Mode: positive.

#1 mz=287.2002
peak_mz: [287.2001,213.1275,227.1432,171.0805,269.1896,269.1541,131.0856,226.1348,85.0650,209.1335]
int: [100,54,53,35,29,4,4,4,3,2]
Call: Ion formula C19H27O2+; adduct and structure open. (p = 1.00). Elutes at 5.0 min.
Annotated peaks: 287.2001: precursor; 269.1896: C19H25O+ (H2O lost); 227.1432: C16H19O+ (C3H8O lost); 213.1275: C15H17O+ (C4H10O lost); 209.1335: C16H17+ (C3H10O2 lost); 171.0805: C12H11O+; 131.0856: C10H11+; 85.0650: C5H9O+

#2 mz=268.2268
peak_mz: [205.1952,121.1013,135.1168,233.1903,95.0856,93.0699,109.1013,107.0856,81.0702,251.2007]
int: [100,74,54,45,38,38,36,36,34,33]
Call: Ion formula C16H30NO2+; adduct and structure open. (p = 1.00). Elutes at 5.0 min.
Annotated peaks: 251.2007: C16H27O2+ (NH3 lost); 233.1903: C16H25O+ (H2O + NH3 lost); 205.1952: C15H25+ (CH5NO2 lost); 135.1168: C10H15+; 121.1013: C9H13+; 109.1013: C8H13+; 107.0856: C8H11+; 95.0856: C7H11+; 93.0699: C7H9+; 81.0702: C6H9+

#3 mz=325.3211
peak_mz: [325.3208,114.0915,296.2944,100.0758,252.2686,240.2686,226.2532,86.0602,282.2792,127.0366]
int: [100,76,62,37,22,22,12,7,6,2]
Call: Ion formula C20H41N2O+; adduct and structure open. (p = 0.99). Elutes at 5.0 min.
Annotated peaks: 325.3208: precursor; 296.2944: C19H38NO+ (CH3N lost); 282.2792: C18H36NO+ (C2H5N lost); 252.2686: C17H34N+ (C3H7NO lost); 240.2686: C16H34N+ (C4H7NO lost); 226.2532: C15H32N+ (C5H9NO lost); 114.0915: C6H12NO+; 100.0758: C5H10NO+; 86.0602: C4H8NO+

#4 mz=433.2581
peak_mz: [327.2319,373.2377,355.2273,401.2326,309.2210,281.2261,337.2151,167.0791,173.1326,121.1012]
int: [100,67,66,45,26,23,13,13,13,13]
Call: Ion formula C25H37O6+; adduct and structure open. (p = 0.99). Elutes at 5.0 min.
Annotated peaks: 401.2326: C24H33O5+ (CH4O lost); 373.2377: C23H33O4+ (C2H4O2 lost); 355.2273: C23H31O3+ (C2H6O3 lost); 337.2151: C23H29O2+ (C2H8O4 lost); 327.2319: C22H31O2+; 309.2210: C22H29O+; 281.2261: C21H29+; 173.1326: C13H17+; 121.1012: C9H13+

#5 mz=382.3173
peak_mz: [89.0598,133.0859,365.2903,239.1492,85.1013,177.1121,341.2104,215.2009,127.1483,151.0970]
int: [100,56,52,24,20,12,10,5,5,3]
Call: Likely formula C19H40O6 ([M+NH4]+, ion C19H44NO6+). Class: Organooxygen compounds. (p = 1.00). Elutes at 5.0 min.
Annotated peaks: 365.2903: C19H41O6+ (NH3 lost); 239.1492: C10H23O6+; 177.1121: C8H17O4+; 133.0859: C6H13O3+; 127.1483: C9H19+; 89.0598: C4H9O2+; 85.1013: C6H13+
Chance of each structure for C19H40O6 [M+NH4]+: 3,6,9,12,15-Pentaoxatetracosan-1-ol, CCCCCCCCCOCCOCCOCCOCCOCCO (0.30); CC(C)CCCCCCOCCOCCOCCOCCOCCO (0.05); CCCCCC(C)CCOCCOCCOCCOCCOCCO (0.03); other (0.62)

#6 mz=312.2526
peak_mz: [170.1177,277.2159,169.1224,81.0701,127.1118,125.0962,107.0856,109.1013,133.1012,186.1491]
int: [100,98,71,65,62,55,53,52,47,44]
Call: Ion formula C18H34NO3+; adduct and structure open. (p = 1.00). Elutes at 5.1 min.
Annotated peaks: 277.2159: C18H29O2+ (H2O + NH3 lost); 186.1491: C10H20NO2+; 170.1177: C9H16NO2+; 169.1224: C10H17O2+; 133.1012: C10H13+; 127.1118: C8H15O+; 125.0962: C8H13O+; 109.1013: C8H13+; 107.0856: C8H11+; 81.0701: C6H9+

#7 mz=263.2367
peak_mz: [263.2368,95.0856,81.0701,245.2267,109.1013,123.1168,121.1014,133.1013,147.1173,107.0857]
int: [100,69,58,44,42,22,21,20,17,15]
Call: Ion formula C18H31O+; adduct and structure open. (p = 1.00). Elutes at 5.1 min.
Annotated peaks: 263.2368: precursor; 245.2267: C18H29+ (H2O lost); 147.1173: C11H15+; 133.1013: C10H13+; 123.1168: C9H15+; 121.1014: C9H13+; 109.1013: C8H13+; 107.0857: C8H11+; 95.0856: C7H11+; 81.0701: C6H9+

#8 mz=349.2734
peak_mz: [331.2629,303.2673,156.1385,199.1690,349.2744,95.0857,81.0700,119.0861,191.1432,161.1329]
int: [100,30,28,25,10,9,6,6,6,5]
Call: Ion formula C22H37O3+; adduct and structure open. (p = 1.00). Elutes at 5.1 min.
Annotated peaks: 349.2744: precursor; 331.2629: C22H35O2+ (H2O lost); 303.2673: C21H35O+ (CH2O2 lost); 199.1690: C12H23O2+; 191.1432: C13H19O+; 161.1329: C12H17+; 119.0861: C9H11+; 95.0857: C7H11+; 81.0700: C6H9+

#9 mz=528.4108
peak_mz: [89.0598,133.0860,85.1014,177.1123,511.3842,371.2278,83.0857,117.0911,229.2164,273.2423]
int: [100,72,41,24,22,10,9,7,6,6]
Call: Likely formula C26H54O9 ([M+NH4]+, ion C26H58NO9+). (p = 0.99). Elutes at 5.1 min.
Annotated peaks: 511.3842: C26H55O9+ (NH3 lost); 371.2278: C16H35O9+; 273.2423: C16H33O3+; 229.2164: C14H29O2+; 177.1123: C8H17O4+; 133.0860: C6H13O3+; 117.0911: C6H13O2+; 89.0598: C4H9O2+; 85.1014: C6H13+; 83.0857: C6H11+
Chance of each structure for C26H54O9 [M+NH4]+: CCCCCCCCCCOCCOCCOCCOCCOCCOCCOCCOCCO (0.46); CC(C)CCCCCCCOCCOCCOCCOCCOCCOCCOCCOCCO (0.05); other (0.49)

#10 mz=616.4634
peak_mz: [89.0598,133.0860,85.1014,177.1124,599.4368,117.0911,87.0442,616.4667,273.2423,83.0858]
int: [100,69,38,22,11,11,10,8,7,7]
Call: Level 3: related to the [M+NH4]+ ion of Polidocanol, CCCCCCCCCCCCOCCOCCOCCOCCOCCOCCOCCOCCOCCO, with +O (+15.9949 Da). Ion C30H66NO11+, neutral C30H62O11. Suggests an extra oxygen (hydroxylated or oxidized form). The formula is firmer than the structure. Elutes at 5.1 min.
Annotated peaks: 616.4667: precursor; 599.4368: C30H63O11+ (NH3 lost); 273.2423: C16H33O3+; 177.1124: C8H17O4+; 133.0860: C6H13O3+; 117.0911: C6H13O2+; 89.0598: C4H9O2+; 87.0442: C4H7O2+; 85.1014: C6H13+; 83.0858: C6H11+

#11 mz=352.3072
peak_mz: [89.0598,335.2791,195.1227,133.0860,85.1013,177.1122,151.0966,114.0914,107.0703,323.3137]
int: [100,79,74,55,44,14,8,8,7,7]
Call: Likely formula C18H38O5 ([M+NH4]+, ion C18H42NO5+). (p = 0.99). Elutes at 5.1 min.
Annotated peaks: 335.2791: C18H39O5+ (NH3 lost); 195.1227: C8H19O5+; 151.0966: C6H15O4+; 107.0703: C4H11O3+; 85.1013: C6H13+
Chance of each structure for C18H38O5 [M+NH4]+: 2-[2-[2-(2-decoxyethoxy)ethoxy]ethoxy]ethanol, CCCCCCCCCCOCCOCCOCCOCCO (0.37); 2-[2-[2-[2-(8-methylnonoxy)ethoxy]ethoxy]ethoxy]ethanol, CC(C)CCCCCCCOCCOCCOCCOCCO (0.05); other (0.58)

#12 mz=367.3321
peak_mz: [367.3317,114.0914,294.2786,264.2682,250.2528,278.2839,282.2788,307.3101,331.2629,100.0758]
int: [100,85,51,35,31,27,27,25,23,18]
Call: Tentative composition C22H43N2O2+. (p = 0.79). Elutes at 5.1 min.
Annotated peaks: 367.3317: precursor; 307.3101: C20H39N2+ (C2H4O2 lost); 294.2786: C19H36NO+ (C3H7NO lost); 282.2788: C18H36NO+ (C4H7NO lost); 278.2839: C19H36N+ (C3H7NO2 lost); 264.2682: C18H34N+; 250.2528: C17H32N+; 114.0914: C6H12NO+; 100.0758: C5H10NO+

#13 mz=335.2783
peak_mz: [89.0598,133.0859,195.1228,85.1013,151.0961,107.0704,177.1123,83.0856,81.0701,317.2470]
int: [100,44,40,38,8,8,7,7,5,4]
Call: Likely formula C18H38O5 ([M+H]+, ion C18H39O5+). (p = 0.99). Elutes at 5.1 min.
Annotated peaks: 195.1228: C8H19O5+; 151.0961: C6H15O4+; 107.0704: C4H11O3+; 85.1013: C6H13+; 83.0856: C6H11+; 81.0701: C6H9+
Chance of each structure for C18H38O5 [M+H]+: 2-[2-[2-(2-decoxyethoxy)ethoxy]ethoxy]ethanol, CCCCCCCCCCOCCOCCOCCOCCO (0.30); 2-[2-[2-[2-(3-methylnonoxy)ethoxy]ethoxy]ethoxy]ethanol, CCCCCCC(C)CCOCCOCCOCCOCCO (0.07); 2-[2-[2-[2-(8-methylnonoxy)ethoxy]ethoxy]ethoxy]ethanol, CC(C)CCCCCCCOCCOCCOCCOCCO (0.06); 2-[2-[2-[2-(7-methylnonoxy)ethoxy]ethoxy]ethoxy]ethanol, CCC(C)CCCCCCOCCOCCOCCOCCO (0.03); other (0.54)

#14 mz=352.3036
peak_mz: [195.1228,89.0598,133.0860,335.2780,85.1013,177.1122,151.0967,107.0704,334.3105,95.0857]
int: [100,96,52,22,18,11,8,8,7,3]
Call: Likely formula C18H38O5 ([M+NH4]+, ion C18H42NO5+). (p = 0.96). Elutes at 5.2 min.
Annotated peaks: 195.1228: C8H19O5+; 151.0967: C6H15O4+; 107.0704: C4H11O3+; 85.1013: C6H13+
Chance of each structure for C18H38O5 [M+NH4]+: 2-[2-[2-(2-decoxyethoxy)ethoxy]ethoxy]ethanol, CCCCCCCCCCOCCOCCOCCOCCO (0.49); 2-[2-[2-[2-(2-methylnonoxy)ethoxy]ethoxy]ethoxy]ethanol, CCCCCCCC(C)COCCOCCOCCOCCO (0.06); 2-[2-[2-[2-(8-methylnonoxy)ethoxy]ethoxy]ethoxy]ethanol, CC(C)CCCCCCCOCCOCCOCCOCCO (0.06); 2-[2-[2-[2-(2-propylheptoxy)ethoxy]ethoxy]ethoxy]ethanol, CCCCCC(CCC)COCCOCCOCCOCCO (0.04); other (0.35)

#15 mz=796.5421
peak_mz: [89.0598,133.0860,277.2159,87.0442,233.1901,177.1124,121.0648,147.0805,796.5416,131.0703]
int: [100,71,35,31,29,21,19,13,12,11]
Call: Likely formula C40H74O14 ([M+NH4]+, ion C40H78NO14+). (p = 0.97). Elutes at 5.2 min.
Annotated peaks: 796.5416: precursor; 277.2159: C18H29O2+; 233.1901: C16H25O+; 177.1124: C8H17O4+; 147.0805: C10H11O+; 133.0860: C6H13O3+; 131.0703: C6H11O3+; 121.0648: C8H9O+; 89.0598: C4H9O2+; 87.0442: C4H7O2+
Chance of each structure for C40H74O14 [M+NH4]+: Triton X-100.13, CC(C)(C)CC(C)(C)c1ccc(OCCOCCOCCOCCOCCOCCOCCOCCOCCOCCOCCOCCOCCO)cc1 (0.48); CCCCCCCCc1ccc(OCCOCCOCCOCCOCCOCCOCCOCCOCCOCCOCCOCCOCCO)cc1 (0.15); other (0.37)

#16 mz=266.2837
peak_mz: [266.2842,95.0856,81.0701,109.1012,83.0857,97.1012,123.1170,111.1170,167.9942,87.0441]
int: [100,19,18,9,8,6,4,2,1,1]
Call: Ion formula C18H36N+; adduct and structure open. (p = 1.00). Elutes at 5.2 min.
Annotated peaks: 266.2842: precursor; 123.1170: C9H15+; 111.1170: C8H15+; 109.1012: C8H13+; 97.1012: C7H13+; 95.0856: C7H11+; 83.0857: C6H11+; 81.0701: C6H9+

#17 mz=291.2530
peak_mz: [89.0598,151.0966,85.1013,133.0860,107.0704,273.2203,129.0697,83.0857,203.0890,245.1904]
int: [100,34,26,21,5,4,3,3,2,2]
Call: Likely formula C16H34O4 ([M+H]+, ion C16H35O4+). (p = 0.99). Elutes at 5.2 min.
Annotated peaks: 151.0966: C6H15O4+; 107.0704: C4H11O3+; 85.1013: C6H13+
Chance of each structure for C16H34O4 [M+H]+: 2-[2-(2-decoxyethoxy)ethoxy]ethanol, CCCCCCCCCCOCCOCCOCCO (0.30); 2-[2-[2-(8-methylnonoxy)ethoxy]ethoxy]ethanol, CC(C)CCCCCCCOCCOCCOCCO (0.16); 2-[2-[2-(7-methylnonoxy)ethoxy]ethoxy]ethanol, CCC(C)CCCCCCOCCOCCOCCO (0.06); 2-[2-[2-(3-methylnonoxy)ethoxy]ethoxy]ethanol, CCCCCCC(C)CCOCCOCCOCCO (0.06); other (0.42)

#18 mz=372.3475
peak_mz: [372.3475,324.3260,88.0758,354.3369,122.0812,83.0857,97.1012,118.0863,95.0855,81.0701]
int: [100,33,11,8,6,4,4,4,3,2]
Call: Ion formula C22H46NO3+; adduct and structure open. (p = 0.99). Elutes at 5.3 min.
Annotated peaks: 372.3475: precursor; 354.3369: C22H44NO2+ (H2O lost); 324.3260: C21H42NO+ (CH4O2 lost); 122.0812: C4H12NO3+; 118.0863: C5H12NO2+; 97.1012: C7H13+; 95.0855: C7H11+; 88.0758: C4H10NO+; 83.0857: C6H11+; 81.0701: C6H9+
Chance of each structure for C22H45NO3 [M+H]+: N,N-bis(2-hydroxyethyl)octadec-9-en-1-amine oxide, CCCCCCCCC=CCCCCCCCC[N+]([O-])(CCO)CCO (0.12); other (0.88)

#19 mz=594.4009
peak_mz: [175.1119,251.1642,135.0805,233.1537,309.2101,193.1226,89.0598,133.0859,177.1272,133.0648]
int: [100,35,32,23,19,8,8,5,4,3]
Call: Likely formula C33H52O8 ([M+NH4]+, ion C33H56NO8+). (p = 0.92). Elutes at 5.3 min.
Annotated peaks: 309.2101: C21H27NO+•; 251.1642: C15H23O3+; 233.1537: C15H21O2+; 193.1226: C12H17O2+; 175.1119: C12H15O+; 135.0805: C9H11O+

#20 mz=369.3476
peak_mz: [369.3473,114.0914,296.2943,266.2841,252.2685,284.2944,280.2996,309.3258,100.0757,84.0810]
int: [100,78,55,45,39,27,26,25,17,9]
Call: Ion formula C22H45N2O2+; adduct and structure open. (p = 0.99). Elutes at 5.3 min.
Annotated peaks: 369.3473: precursor; 309.3258: C20H41N2+ (C2H4O2 lost); 296.2943: C19H38NO+ (C3H7NO lost); 284.2944: C18H38NO+ (C4H7NO lost); 280.2996: C19H38N+ (C3H7NO2 lost); 266.2841: C18H36N+; 252.2685: C17H34N+; 114.0914: C6H12NO+; 100.0757: C5H10NO+; 84.0810: C5H10N+

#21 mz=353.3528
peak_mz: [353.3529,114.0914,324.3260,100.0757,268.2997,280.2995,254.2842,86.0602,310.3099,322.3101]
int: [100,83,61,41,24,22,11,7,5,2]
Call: Likely formula C22H44N2O ([M+H]+, ion C22H45N2O+). (p = 0.76). Elutes at 5.3 min.
Annotated peaks: 353.3529: precursor; 324.3260: C21H42NO+ (CH3N lost); 310.3099: C20H40NO+ (C2H5N lost); 280.2995: C19H38N+ (C3H7NO lost); 268.2997: C18H38N+ (C4H7NO lost); 254.2842: C17H36N+ (C5H9NO lost); 114.0914: C6H12NO+; 100.0757: C5H10NO+; 86.0602: C4H8NO+

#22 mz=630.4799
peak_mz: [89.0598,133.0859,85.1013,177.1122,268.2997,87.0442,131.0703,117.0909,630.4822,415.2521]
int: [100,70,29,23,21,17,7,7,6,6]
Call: Ion formula C31H68NO11+; adduct and structure open. Class: Organooxygen compounds. (p = 1.00). Elutes at 5.3 min.
Annotated peaks: 630.4822: precursor; 268.2997: C18H38N+; 177.1122: C8H17O4+; 133.0859: C6H13O3+; 131.0703: C6H11O3+; 117.0909: C6H13O2+; 89.0598: C4H9O2+; 87.0442: C4H7O2+; 85.1013: C6H13+

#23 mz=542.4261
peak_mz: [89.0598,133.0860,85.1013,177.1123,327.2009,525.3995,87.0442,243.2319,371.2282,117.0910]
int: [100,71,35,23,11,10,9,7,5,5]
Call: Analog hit: Polidocanol | CCCCCCCCCCCCOCCOCCOCCOCCOCCOCCOCCOCCOCCO | [M+NH4]+ | delta -58.0419 | -C3H6O. That gives C27H56O9 ([M+NH4]+). The formula is firmer than the structure. Elutes at 5.3 min.
Annotated peaks: 525.3995: C27H57O9+ (NH3 lost); 371.2282: C16H35O9+; 327.2009: C14H31O8+; 243.2319: C15H31O2+; 177.1123: C8H17O4+; 133.0860: C6H13O3+; 117.0910: C6H13O2+; 89.0598: C4H9O2+; 87.0442: C4H7O2+; 85.1013: C6H13+

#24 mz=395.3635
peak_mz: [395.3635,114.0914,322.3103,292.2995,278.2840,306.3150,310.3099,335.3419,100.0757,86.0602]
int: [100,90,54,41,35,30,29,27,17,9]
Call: Ion formula C24H47N2O2+; adduct and structure open. (p = 0.97). Elutes at 5.3 min.
Annotated peaks: 395.3635: precursor; 335.3419: C22H43N2+ (C2H4O2 lost); 322.3103: C21H40NO+ (C3H7NO lost); 310.3099: C20H40NO+ (C4H7NO lost); 306.3150: C21H40N+ (C3H7NO2 lost); 292.2995: C20H38N+; 278.2840: C19H36N+; 114.0914: C6H12NO+; 100.0757: C5H10NO+; 86.0602: C4H8NO+

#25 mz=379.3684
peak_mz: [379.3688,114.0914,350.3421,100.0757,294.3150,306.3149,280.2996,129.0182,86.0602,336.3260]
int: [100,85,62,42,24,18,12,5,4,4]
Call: Likely formula C24H46N2O ([M+H]+, ion C24H47N2O+). (p = 0.80). Elutes at 5.4 min.
Annotated peaks: 379.3688: precursor; 350.3421: C23H44NO+ (CH3N lost); 336.3260: C22H42NO+ (C2H5N lost); 306.3149: C21H40N+ (C3H7NO lost); 294.3150: C20H40N+ (C4H7NO lost); 280.2996: C19H38N+ (C5H9NO lost); 114.0914: C6H12NO+; 100.0757: C5H10NO+; 86.0602: C4H8NO+

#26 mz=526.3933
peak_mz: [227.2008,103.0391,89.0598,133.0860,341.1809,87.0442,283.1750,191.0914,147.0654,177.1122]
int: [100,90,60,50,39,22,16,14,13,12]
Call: Likely formula C26H52O9 ([M+NH4]+, ion C26H56NO9+). (p = 0.91). Elutes at 5.4 min.
Annotated peaks: 341.1809: C14H29O9+; 283.1750: C12H27O7+; 227.2008: C14H27O2+; 191.0914: C8H15O5+; 177.1122: C8H17O4+; 147.0654: C6H11O4+; 133.0860: C6H13O3+; 103.0391: C4H7O3+; 89.0598: C4H9O2+; 87.0442: C4H7O2+
Chance of each structure for C26H52O9 [M+NH4]+: CCCCCCCCCCCCOCCOCCOCCOCCOCCOCCOCC(=O)O (0.18); other (0.82)

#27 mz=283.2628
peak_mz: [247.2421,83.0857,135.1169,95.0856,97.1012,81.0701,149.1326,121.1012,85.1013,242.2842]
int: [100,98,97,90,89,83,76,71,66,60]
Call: Ion formula C18H35O2+; adduct and structure open. (p = 1.00). Elutes at 5.4 min.
Annotated peaks: 247.2421: C18H31+ (2 H2O lost); 149.1326: C11H17+; 135.1169: C10H15+; 121.1012: C9H13+; 97.1012: C7H13+; 95.0856: C7H11+; 85.1013: C6H13+; 83.0857: C6H11+; 81.0701: C6H9+

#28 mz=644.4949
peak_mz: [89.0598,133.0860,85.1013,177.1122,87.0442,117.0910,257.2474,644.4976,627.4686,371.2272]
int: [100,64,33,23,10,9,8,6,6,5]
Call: Level 3: related to the [M+NH4]+ ion of Polidocanol, CCCCCCCCCCCCOCCOCCOCCOCCOCCOCCOCCOCCOCCO, with +C2H4O (+44.0262 Da). Formula C32H66O11, [M+NH4]+. The formula is firmer than the structure. Elutes at 5.4 min.
Annotated peaks: 644.4976: precursor; 627.4686: C32H67O11+ (NH3 lost); 371.2272: C16H35O9+; 257.2474: C16H33O2+; 177.1122: C8H17O4+; 133.0860: C6H13O3+; 117.0910: C6H13O2+; 89.0598: C4H9O2+; 87.0442: C4H7O2+; 85.1013: C6H13+

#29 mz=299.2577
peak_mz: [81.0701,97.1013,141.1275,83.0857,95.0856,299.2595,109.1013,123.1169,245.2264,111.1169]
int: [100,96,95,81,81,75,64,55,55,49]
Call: Ion formula C18H35O3+; adduct and structure open. (p = 1.00). Elutes at 5.5 min.
Annotated peaks: 299.2595: precursor; 245.2264: C18H29+ (3 H2O lost); 141.1275: C9H17O+; 123.1169: C9H15+; 111.1169: C8H15+; 109.1013: C8H13+; 97.1013: C7H13+; 95.0856: C7H11+; 83.0857: C6H11+; 81.0701: C6H9+

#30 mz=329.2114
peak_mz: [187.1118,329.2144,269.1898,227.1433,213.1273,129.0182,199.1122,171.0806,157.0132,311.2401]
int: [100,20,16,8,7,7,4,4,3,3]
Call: Likely formula C21H28O3 ([M+H]+, ion C21H29O3+). (p = 0.97). Elutes at 5.5 min.
Annotated peaks: 329.2144: precursor; 269.1898: C19H25O+ (C2H4O2 lost); 227.1433: C16H19O+; 213.1273: C15H17O+; 199.1122: C14H15O+; 187.1118: C13H15O+; 171.0806: C12H11O+
Chance of each structure for C21H28O3 [M+H]+: methyl 7-oxodehydroabietate, COC(=O)C1(C)CCCC2(C)c3ccc(C(C)C)cc3C(=O)CC12 (0.49); COC(=O)C1(C)CCCC2(C)c3cc(O)c(C(C)C)cc3C=CC12 (0.14); C=C(C)c1cc(O)cc2c1CCC1C(C)(C(=O)OC)CCCC21C (0.06); other (0.31)

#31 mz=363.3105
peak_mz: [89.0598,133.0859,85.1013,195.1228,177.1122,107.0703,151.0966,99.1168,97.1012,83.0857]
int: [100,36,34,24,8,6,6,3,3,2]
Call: Ion formula C20H43O5+; adduct and structure open. Class: Organooxygen compounds. (p = 1.00). Elutes at 5.5 min.
Annotated peaks: 195.1228: C8H19O5+; 151.0966: C6H15O4+; 107.0703: C4H11O3+; 85.1013: C6H13+

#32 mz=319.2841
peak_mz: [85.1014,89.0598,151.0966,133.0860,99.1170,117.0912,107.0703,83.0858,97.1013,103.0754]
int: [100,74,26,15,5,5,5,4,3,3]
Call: Ion formula C18H39O4+; adduct and structure open. (p = 1.00). Elutes at 5.5 min.
Annotated peaks: 151.0966: C6H15O4+; 117.0912: C6H13O2+; 107.0703: C4H11O3+; 99.1170: C7H15+; 85.1014: C6H13+

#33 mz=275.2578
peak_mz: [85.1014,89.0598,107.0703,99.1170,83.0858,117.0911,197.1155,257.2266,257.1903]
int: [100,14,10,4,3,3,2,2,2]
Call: Likely formula C16H34O3 ([M+H]+, ion C16H35O3+). (p = 0.98). Elutes at 5.5 min.
Annotated peaks: 107.0703: C4H11O3+; 99.1170: C7H15+; 85.1014: C6H13+

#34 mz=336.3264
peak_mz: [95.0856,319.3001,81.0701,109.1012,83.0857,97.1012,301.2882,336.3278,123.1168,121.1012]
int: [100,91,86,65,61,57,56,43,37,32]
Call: Likely formula C22H41NO ([M+H]+, ion C22H42NO+). (p = 0.95). Elutes at 5.6 min.
Annotated peaks: 336.3278: precursor; 319.3001: C22H39O+ (NH3 lost); 301.2882: C22H37+ (H2O + NH3 lost); 123.1168: C9H15+; 121.1012: C9H13+; 109.1012: C8H13+; 97.1012: C7H13+; 95.0856: C7H11+; 83.0857: C6H11+; 81.0701: C6H9+

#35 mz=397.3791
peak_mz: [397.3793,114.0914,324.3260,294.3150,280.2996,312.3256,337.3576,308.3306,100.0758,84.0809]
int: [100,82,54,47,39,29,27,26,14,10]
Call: Ion formula C24H49N2O2+; adduct and structure open. (p = 0.99). Elutes at 5.6 min.
Annotated peaks: 397.3793: precursor; 337.3576: C22H45N2+ (C2H4O2 lost); 324.3260: C21H42NO+ (C3H7NO lost); 312.3256: C20H42NO+ (C4H7NO lost); 308.3306: C21H42N+ (C3H7NO2 lost); 294.3150: C20H40N+; 280.2996: C19H38N+; 114.0914: C6H12NO+; 100.0758: C5H10NO+; 84.0809: C5H10N+

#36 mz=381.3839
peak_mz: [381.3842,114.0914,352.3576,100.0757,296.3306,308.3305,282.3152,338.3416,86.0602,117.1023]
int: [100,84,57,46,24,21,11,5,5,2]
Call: Tentative composition C24H49N2O+. (p = 0.67). Elutes at 5.6 min.
Annotated peaks: 381.3842: precursor; 352.3576: C23H46NO+ (CH3N lost); 338.3416: C22H44NO+ (C2H5N lost); 308.3305: C21H42N+ (C3H7NO lost); 296.3306: C20H42N+ (C4H7NO lost); 282.3152: C19H40N+ (C5H9NO lost); 114.0914: C6H12NO+; 100.0757: C5H10NO+; 86.0602: C4H8NO+

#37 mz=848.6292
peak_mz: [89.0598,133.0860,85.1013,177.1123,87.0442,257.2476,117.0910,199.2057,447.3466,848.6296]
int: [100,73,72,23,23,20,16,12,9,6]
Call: Likely formula C42H86O15 ([M+NH4]+, ion C42H90NO15+). (p = 0.93). Elutes at 5.6 min.
Annotated peaks: 848.6296: precursor; 447.3466: C28H47O4+; 257.2476: C16H33O2+; 199.2057: C13H27O+; 177.1123: C8H17O4+; 133.0860: C6H13O3+; 117.0910: C6H13O2+; 89.0598: C4H9O2+; 87.0442: C4H7O2+; 85.1013: C6H13+
Chance of each structure for C42H86O15 [M+NH4]+: CCCCCCCCCCOCC(C)OCC(C)OCC(C)OCC(C)OCCOCCOCCOCCOCCOCCOCCOCCOCCOCCO (in silico) (0.22); other (0.78)

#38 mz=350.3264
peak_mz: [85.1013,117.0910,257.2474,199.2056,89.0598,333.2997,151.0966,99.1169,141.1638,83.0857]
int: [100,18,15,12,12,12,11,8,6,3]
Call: Ion formula C19H44NO4+; adduct and structure open. (p = 0.91). Elutes at 5.6 min.
Annotated peaks: 333.2997: C19H41O4+ (NH3 lost); 257.2474: C16H33O2+ (C3H11NO2 lost); 151.0966: C6H15O4+; 141.1638: C10H21+; 117.0910: C6H13O2+; 99.1169: C7H15+; 85.1013: C6H13+
Chance of each structure for C19H40O4 [M+NH4]+: 1-[1-(1-decoxypropan-2-yloxy)propan-2-yloxy]propan-2-ol, CCCCCCCCCCOCC(C)OCC(C)OCC(C)O (0.10); other (0.90)

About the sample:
Sample origin: Amycolatopsis
Instrument: Q-Exactive
Study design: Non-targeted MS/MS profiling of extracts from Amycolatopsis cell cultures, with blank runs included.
Preparation in this study: Cell culture extracts analysed by LC-MS/MS on a Q-Exactive instrument.
Material: cell culture extract
Method: Q-Exactive LC-MS/MS
Study: Amycolatopsis Extracts
